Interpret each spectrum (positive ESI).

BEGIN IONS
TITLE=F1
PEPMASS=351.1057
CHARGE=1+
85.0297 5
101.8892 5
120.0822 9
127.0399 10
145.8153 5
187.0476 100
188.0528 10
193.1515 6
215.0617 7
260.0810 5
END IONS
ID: Not annotated. Retention 1.3 min.

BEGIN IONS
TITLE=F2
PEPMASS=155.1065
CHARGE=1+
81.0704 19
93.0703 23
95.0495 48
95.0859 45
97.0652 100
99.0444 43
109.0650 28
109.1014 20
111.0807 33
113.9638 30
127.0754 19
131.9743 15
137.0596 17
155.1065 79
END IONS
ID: Composition C9H15O2+; not identified further. Retention 1.3 min.
Peak assignments: 81.0704 C6H9+ (C3H6O2 lost); 93.0703 C7H9+ (C2H6O2 lost); 95.0495 C6H7O+ (C3H8O lost); 95.0859 C7H11+ (C2H4O2 lost); 97.0652 C6H9O+ (C3H6O lost); 99.0444 C5H7O2+ (C4H8 lost); 109.0650 C7H9O+ (C2H6O lost); 109.1014 C8H13+ (CH2O2 lost); 111.0807 C7H11O+ (C2H4O lost); 127.0754 C7H11O2+ (C2H4 lost); 155.1065 C9H15O2+ precursor

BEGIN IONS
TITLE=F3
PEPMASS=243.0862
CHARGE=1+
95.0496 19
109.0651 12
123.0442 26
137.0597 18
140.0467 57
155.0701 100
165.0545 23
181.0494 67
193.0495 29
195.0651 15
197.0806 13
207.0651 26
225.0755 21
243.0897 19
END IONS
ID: Ion C11H15O6+, likely [M+H]+ of C11H14O6; structure open. Likely class: Organooxygen compounds. Retention 1.4 min.
Ranked candidates for C11H14O6 [M+H]+: 2,3-dihydroxy-1-(4-hydroxy-3,5-dimethoxyphenyl)propan-1-one, COc1cc(C(=O)C(O)CO)cc(OC)c1O, p=0.48; methyl 2-hydroxy-2-(4-hydroxy-3,5-dimethoxyphenyl)acetate, COC(=O)C(O)c1cc(OC)c(O)c(OC)c1, p=0.04; none of these, p=0.48
Peak assignments: 95.0496 C6H7O+ (C5H8O5 lost); 109.0651 C7H9O+ (C4H6O5 lost); 123.0442 C7H7O2+ (C4H8O4 lost); 137.0597 C8H9O2+ (C3H6O4 lost); 140.0467 C7H8O3+•; 155.0701 C8H11O3+ (C3H4O3 lost); 165.0545 C9H9O3+ (C2H6O3 lost); 181.0494 C9H9O4+ (C2H6O2 lost); 193.0495 C10H9O4+ (CH6O2 lost); 195.0651 C10H11O4+ (CH4O2 lost); 197.0806 C10H13O4+ (CH2O2 lost); 207.0651 C11H11O4+ (2 H2O lost); 225.0755 C11H13O5+ (H2O lost)

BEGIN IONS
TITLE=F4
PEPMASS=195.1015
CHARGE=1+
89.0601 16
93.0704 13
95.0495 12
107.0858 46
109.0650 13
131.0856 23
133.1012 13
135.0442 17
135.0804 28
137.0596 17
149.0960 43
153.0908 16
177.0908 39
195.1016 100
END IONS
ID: Composition C11H15O3+; not identified further. Retention 1.4 min.
Peak assignments: 93.0704 C7H9+ (C4H6O3 lost); 95.0495 C6H7O+ (C5H8O2 lost); 107.0858 C8H11+ (C3H4O3 lost); 109.0650 C7H9O+ (C4H6O2 lost); 131.0856 C10H11+ (CH2O2 + H2O lost); 133.1012 C10H13+ (CH2O3 lost); 135.0442 C8H7O2+ (C3H8O lost); 137.0596 C8H9O2+ (C3H6O lost); 149.0960 C10H13O+ (CH2O2 lost); 153.0908 C9H13O2+ (C2H2O lost); 177.0908 C11H13O2+ (H2O lost); 195.1016 C11H15O3+ precursor

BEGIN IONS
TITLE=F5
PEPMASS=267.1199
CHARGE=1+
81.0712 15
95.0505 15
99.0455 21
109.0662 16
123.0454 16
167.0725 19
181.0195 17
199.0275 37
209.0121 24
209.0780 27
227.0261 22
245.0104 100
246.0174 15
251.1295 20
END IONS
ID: No annotation. Retention 1.4 min.

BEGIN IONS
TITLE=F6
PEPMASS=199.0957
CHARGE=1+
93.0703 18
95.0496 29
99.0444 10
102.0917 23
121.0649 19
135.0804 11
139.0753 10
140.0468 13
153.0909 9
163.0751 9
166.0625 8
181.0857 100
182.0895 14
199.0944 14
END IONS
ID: Composition C10H15O4+; not identified further. Retention 1.4 min.
Peak assignments: 93.0703 C7H9+ (C3H6O4 lost); 95.0496 C6H7O+ (C4H8O3 lost); 99.0444 C5H7O2+ (C5H8O2 lost); 121.0649 C8H9O+ (C2H6O3 lost); 139.0753 C8H11O2+ (C2H4O2 lost); 140.0468 C7H8O3+•; 153.0909 C9H13O2+ (CH2O2 lost); 163.0751 C10H11O2+ (2 H2O lost); 181.0857 C10H13O3+ (H2O lost); 199.0944 C10H15O4+ precursor

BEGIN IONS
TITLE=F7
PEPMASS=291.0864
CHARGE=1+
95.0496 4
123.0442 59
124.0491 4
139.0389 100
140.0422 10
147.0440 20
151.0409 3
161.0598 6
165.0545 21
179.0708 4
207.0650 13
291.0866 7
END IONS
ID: epicatechin, C15H14O6, [M+H]+, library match (level 2). SMILES Oc1cc(O)c2c(c1)OC(c1ccc(O)c(O)c1)C(O)C2 The spectrum does not separate it from 3`,4,4`,5,7-Pentahydroxyflavan (Oc1cc(O)c2c(c1)OC(c1ccc(O)c(O)c1)CC2O). Class: Phenylpropanoids and polyketides / Flavonoids. Retention 1.5 min.
Peak assignments: 95.0496 C6H7O+ (C9H8O5 lost); 123.0442 C7H7O2+ (C8H8O4 lost); 139.0389 C7H7O3+ (C8H8O3 lost); 147.0440 C9H7O2+ (C6H8O4 lost); 161.0598 C10H9O2+ (C5H6O4 lost); 165.0545 C9H9O3+ (C6H6O3 lost); 179.0708 C10H11O3+ (C5H4O3 lost); 207.0650 C11H11O4+ (C4H4O2 lost); 291.0866 C15H15O6+ precursor

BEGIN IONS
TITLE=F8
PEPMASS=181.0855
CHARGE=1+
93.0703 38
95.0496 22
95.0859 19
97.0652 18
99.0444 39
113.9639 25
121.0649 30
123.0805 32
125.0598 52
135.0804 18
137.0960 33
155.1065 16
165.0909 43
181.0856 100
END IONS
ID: Best ion formula, uncertain: C10H13O3+. Retention 1.5 min.
Peak assignments: 93.0703 C7H9+ (C3H4O3 lost); 95.0496 C6H7O+ (C4H6O2 lost); 95.0859 C7H11+ (C3H2O3 lost); 97.0652 C6H9O+ (C4H4O2 lost); 99.0444 C5H7O2+ (C5H6O lost); 121.0649 C8H9O+ (C2H4O2 lost); 125.0598 C7H9O2+ (C3H4O lost); 137.0960 C9H13O+ (CO2 lost); 181.0856 C10H13O3+ precursor

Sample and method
Organism listed for the study: Bike
MS platform: Q Exactive
Preparation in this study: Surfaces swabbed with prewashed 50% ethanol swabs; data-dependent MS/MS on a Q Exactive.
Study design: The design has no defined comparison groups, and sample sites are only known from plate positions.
Sample metadata: setting: bike and helmet surfaces; extract: 50% ethanol swab; material: swab of bike, helmet or lock surface
Project: Wide MS Course Human Habitat Group 1
